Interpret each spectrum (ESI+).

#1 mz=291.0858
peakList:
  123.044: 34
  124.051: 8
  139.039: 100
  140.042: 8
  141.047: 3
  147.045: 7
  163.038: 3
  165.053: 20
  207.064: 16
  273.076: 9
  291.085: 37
Peaks explained: 207.064 C11H11O4+, 147.045 C9H7O2+, 139.039 C7H7O3+, 123.044 C7H7O2+. Tentative: epicatechin (C15H14O6, [M+H]+), Oc1cc(C2Oc3cc(O)cc(O)c3CC2O)ccc1O, or a close isomer. Ambiguous: 3`,4,4`,5,7-Pentahydroxyflavan (Oc1cc(O)c2c(c1)OC(c1ccc(O)c(O)c1)CC2O) fits too. Observed at 1.6 min.

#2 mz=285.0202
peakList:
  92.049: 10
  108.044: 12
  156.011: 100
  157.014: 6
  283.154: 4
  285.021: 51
Best structure, with high confidence: Sulfachloropyridazine, Nc1ccc(S(=O)(=O)Nc2ccc(Cl)nn2)cc1 (C10H9ClN4O2S, [M+H]+). Observed at 2.6 min.
Candidates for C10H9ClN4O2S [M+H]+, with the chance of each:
- Sulfachloropyridazine, Nc1ccc(S(=O)(=O)Nc2ccc(Cl)nn2)cc1 91%
- Sulfaclozine, Nc1ccc(S(=O)(=O)Nc2cncc(Cl)n2)cc1 4%
- something else 5%

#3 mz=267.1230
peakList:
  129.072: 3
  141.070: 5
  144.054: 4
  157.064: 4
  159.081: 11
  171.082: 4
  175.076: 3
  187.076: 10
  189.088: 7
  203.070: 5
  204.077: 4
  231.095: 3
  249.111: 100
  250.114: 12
Main product ions: 249.111 C14H17O4+, 159.081 C11H11O+, 141.070 C11H9+. C14H19O5+; most likely C14H18O5 as [M+H]+. No structure assigned. Observed at 2.8 min.

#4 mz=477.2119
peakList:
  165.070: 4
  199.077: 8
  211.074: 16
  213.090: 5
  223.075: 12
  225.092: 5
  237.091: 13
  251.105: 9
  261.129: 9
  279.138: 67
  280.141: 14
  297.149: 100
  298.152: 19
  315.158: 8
C25H33O9+; most likely C25H32O9 as [M+H]+. No structure assigned. Observed at 3.2 min.

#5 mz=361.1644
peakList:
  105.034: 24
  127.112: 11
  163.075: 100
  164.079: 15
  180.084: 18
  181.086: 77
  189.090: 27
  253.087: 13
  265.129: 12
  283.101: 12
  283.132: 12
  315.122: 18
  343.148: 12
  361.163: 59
Composition C20H25O6+; not identified further. Observed at 3.2 min.

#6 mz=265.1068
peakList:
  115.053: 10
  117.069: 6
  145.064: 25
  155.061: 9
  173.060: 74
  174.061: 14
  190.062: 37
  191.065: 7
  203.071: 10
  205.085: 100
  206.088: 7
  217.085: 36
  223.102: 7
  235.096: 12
Composition C14H17O5+; not identified further. Observed at 3.5 min.

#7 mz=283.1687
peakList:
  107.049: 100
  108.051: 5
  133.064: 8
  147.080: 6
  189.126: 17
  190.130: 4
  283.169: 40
Assigned ions: 189.126 C13H17O+, 133.064 C9H9O+, 107.049 C7H7O+. Composition C19H23O2+; not identified further. Observed at 3.6 min.

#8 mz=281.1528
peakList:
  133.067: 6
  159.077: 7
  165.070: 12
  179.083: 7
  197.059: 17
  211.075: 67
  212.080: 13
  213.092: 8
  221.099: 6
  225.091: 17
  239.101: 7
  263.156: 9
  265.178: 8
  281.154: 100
Composition C19H21O2+; not identified further. Observed at 3.7 min.
Candidates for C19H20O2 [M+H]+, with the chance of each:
- 4-O-Methylhonokiol, C=CCc1ccc(O)c(-c2ccc(OC)c(CC=C)c2)c1 46%
- 6-prop-2-enoxy-1,5-bis(prop-2-enyl)naphthalen-2-ol, C=CCOc1ccc2c(CC=C)c(O)ccc2c1CC=C 6%
- [1,1'-Biphenyl]-4-ol, 2'-methoxy-3,5'-di-2-propenyl-, C=CCc1ccc(OC)c(-c2ccc(O)c(CC=C)c2)c1 6%
- something else 42%

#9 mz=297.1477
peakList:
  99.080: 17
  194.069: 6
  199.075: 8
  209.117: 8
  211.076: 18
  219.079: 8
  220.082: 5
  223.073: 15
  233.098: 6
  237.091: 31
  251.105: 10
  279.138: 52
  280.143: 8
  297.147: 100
Main product ions: 279.138 C19H19O2+, 237.091 C16H13O2+. C19H21O3+; most likely C19H20O3 as [M+H]+. No structure assigned. Observed at 3.7 min.

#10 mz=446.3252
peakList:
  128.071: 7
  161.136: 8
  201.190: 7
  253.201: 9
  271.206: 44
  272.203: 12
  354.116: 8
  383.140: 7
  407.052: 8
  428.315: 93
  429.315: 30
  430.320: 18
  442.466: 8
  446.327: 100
Composition C27H44NO4+; not identified further. Observed at 3.8 min.

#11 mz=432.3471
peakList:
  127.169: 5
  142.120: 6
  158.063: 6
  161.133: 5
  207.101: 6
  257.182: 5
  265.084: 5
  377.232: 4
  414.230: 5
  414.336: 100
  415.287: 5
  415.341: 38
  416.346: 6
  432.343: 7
Composition C27H46NO3+; not identified further. Observed at 3.8 min.

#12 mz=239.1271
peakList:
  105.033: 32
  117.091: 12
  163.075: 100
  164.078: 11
C13H19O4+; most likely C13H18O4 as [M+H]+. No structure assigned. Class: Benzene and substituted derivatives. Observed at 4.0 min.
Candidates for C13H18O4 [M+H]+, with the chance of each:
- 1-(2-hydroxypropoxy)propan-2-yl benzoate, CC(O)COCC(C)OC(=O)c1ccccc1 30%
- 3-(3-hydroxypropoxy)propyl benzoate, O=C(OCCCOCCCO)c1ccccc1 12%
- 2-(2-hydroxypropoxy)propyl benzoate, CC(O)COC(C)COC(=O)c1ccccc1 6%
- 1-(1-hydroxypropan-2-yloxy)propan-2-yl benzoate, CC(CO)OCC(C)OC(=O)c1ccccc1 6%
- 2-(1-hydroxypropan-2-yloxy)propyl benzoate, CC(CO)OC(C)COC(=O)c1ccccc1 3%
- something else 43%

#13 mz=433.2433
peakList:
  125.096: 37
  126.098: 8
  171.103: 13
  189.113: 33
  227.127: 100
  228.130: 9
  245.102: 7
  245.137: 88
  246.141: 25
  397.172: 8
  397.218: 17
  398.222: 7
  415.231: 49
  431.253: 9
Tentative composition C21H37O9+. Observed at 4.1 min.

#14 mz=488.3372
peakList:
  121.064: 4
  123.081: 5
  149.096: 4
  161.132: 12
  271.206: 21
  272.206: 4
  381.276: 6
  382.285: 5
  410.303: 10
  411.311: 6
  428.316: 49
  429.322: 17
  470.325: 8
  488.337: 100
C29H46NO5+; most likely C29H45NO5 as [M+H]+. No structure assigned. Observed at 4.2 min.

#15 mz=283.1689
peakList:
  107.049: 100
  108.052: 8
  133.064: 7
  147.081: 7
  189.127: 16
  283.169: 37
Main product ions: 189.127 C13H17O+, 133.064 C9H9O+, 107.049 C7H7O+. Composition C19H23O2+; not identified further. Observed at 4.2 min.

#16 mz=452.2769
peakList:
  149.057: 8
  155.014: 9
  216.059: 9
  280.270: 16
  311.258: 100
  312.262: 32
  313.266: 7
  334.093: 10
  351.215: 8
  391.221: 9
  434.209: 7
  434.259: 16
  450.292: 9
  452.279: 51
Fragments are those of a lysophosphatidylethanolamine. Mass fits LPE 16:1, C21H42NO7P, as [M+H]+. The chain is known only by its carbons and double bonds. Observed at 5.3 min.

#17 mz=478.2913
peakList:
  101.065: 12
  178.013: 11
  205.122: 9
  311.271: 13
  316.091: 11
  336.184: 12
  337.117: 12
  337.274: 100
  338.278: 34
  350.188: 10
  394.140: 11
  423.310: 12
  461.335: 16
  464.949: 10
LPE 18:2, C23H44NO7P, [M+H]+; lysophosphatidylethanolamine by its class-specific fragments. Observed at 5.4 min.

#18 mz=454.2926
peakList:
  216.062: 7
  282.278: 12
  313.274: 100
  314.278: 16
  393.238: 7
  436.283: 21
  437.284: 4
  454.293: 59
[M+H]+ of LPE 16:0, C21H44NO7P (rule-based lipid annotation). The spectrum gives chain length, not branching or attachment site. Observed at 5.7 min.

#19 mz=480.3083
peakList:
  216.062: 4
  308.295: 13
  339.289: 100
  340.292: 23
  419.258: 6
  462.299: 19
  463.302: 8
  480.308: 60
Fragments: 462.299 C23H45NO6P+, 339.289 C21H39O3+. LPE 18:1, C23H46NO7P, [M+H]+; lysophosphatidylethanolamine by its class-specific fragments. Observed at 5.8 min.

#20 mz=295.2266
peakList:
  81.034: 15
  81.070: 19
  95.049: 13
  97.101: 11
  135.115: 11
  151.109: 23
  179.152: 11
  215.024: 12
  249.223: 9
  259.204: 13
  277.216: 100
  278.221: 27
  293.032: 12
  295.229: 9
Composition C18H31O3+; not identified further. Observed at 6.0 min.

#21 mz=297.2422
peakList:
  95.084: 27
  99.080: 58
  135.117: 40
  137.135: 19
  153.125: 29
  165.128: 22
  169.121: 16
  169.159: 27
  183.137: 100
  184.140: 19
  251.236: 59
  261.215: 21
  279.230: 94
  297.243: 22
Composition C18H33O3+; not identified further. Observed at 6.3 min.

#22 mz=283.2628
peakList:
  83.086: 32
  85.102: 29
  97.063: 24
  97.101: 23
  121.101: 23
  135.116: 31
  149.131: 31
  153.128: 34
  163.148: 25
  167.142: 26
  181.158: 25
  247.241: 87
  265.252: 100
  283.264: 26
Composition C18H35O2+; not identified further. Observed at 6.4 min.

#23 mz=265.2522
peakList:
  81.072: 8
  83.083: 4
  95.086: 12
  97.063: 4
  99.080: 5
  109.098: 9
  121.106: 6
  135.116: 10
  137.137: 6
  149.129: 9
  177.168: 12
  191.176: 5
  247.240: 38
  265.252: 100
Composition C18H33O+; not identified further. Observed at 6.4 min.

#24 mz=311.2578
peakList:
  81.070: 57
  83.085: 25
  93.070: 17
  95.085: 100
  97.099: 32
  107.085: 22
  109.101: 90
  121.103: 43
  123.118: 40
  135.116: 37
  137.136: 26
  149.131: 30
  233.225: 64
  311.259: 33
Composition C19H35O3+; not identified further. Observed at 6.4 min.

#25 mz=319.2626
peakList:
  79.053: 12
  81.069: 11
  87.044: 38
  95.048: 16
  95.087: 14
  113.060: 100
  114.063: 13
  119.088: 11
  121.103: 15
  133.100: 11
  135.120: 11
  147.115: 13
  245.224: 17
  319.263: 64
Composition C21H35O2+; not identified further. Observed at 6.5 min.

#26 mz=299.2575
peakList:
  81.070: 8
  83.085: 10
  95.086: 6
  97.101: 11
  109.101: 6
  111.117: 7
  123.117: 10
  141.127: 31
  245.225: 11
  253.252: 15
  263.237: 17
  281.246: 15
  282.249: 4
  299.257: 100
Composition C18H35O3+; not identified further. Observed at 6.5 min.

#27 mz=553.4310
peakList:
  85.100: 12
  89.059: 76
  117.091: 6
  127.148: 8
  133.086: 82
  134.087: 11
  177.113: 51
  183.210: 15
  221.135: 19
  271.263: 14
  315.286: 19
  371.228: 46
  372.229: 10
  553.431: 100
C29H61O9+; most likely C29H60O9 as [M+H]+. No structure assigned. Observed at 6.8 min.
Candidates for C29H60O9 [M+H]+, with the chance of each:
- CCCCCCCCCCCCCOCCOCCOCCOCCOCCOCCOCCOCCO 36%
- CC(C)CCCCCCCCCCOCCOCCOCCOCCOCCOCCOCCOCCO 5%
- something else 59%

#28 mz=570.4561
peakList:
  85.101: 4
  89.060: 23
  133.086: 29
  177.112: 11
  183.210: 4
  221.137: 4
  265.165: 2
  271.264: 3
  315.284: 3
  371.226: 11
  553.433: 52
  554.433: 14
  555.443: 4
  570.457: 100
C29H64NO9+; most likely C29H60O9 as [M+NH4]+. No structure assigned. Observed at 6.8 min.
Candidates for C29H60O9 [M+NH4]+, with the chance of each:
- CCCCCCCCCCCCCOCCOCCOCCOCCOCCOCCOCCOCCO 33%
- CC(C)CCCCCCCCCCOCCOCCOCCOCCOCCOCCOCCOCCO 7%
- something else 60%

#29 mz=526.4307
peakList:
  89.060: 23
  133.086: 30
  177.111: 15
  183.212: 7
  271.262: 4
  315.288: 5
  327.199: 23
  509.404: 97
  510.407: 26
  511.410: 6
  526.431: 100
Assigned ions: 509.404 C27H57O8+, 327.199 C14H31O8+, 271.262 C17H35O2+. C27H60NO8+; most likely C27H56O8 as [M+NH4]+. No structure assigned. Observed at 6.8 min.
Candidates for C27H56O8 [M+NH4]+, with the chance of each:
- CCCCCCCCCCCCCOCCOCCOCCOCCOCCOCCOCCO 23%
- CC(C)CCCCCCCCCCOCCOCCOCCOCCOCCOCCOCCO 16%
- something else 61%

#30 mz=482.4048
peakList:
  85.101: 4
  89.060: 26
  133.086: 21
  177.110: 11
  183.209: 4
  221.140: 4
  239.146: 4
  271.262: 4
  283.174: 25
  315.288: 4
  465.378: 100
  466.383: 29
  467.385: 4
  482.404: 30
C25H56NO7+; most likely C25H52O7 as [M+NH4]+. No structure assigned. Observed at 6.8 min.
Candidates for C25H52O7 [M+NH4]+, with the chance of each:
- CCCCCCCCCCCCCOCCOCCOCCOCCOCCOCCO 33%
- CC(C)CCCCCCCCCCOCCOCCOCCOCCOCCOCCO 15%
- something else 52%

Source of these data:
Source: Homo sapiens
Instrument: maXis
Material: feces
Project: Danone fermentation study
Tags: fecal, fermentation, fermented foods
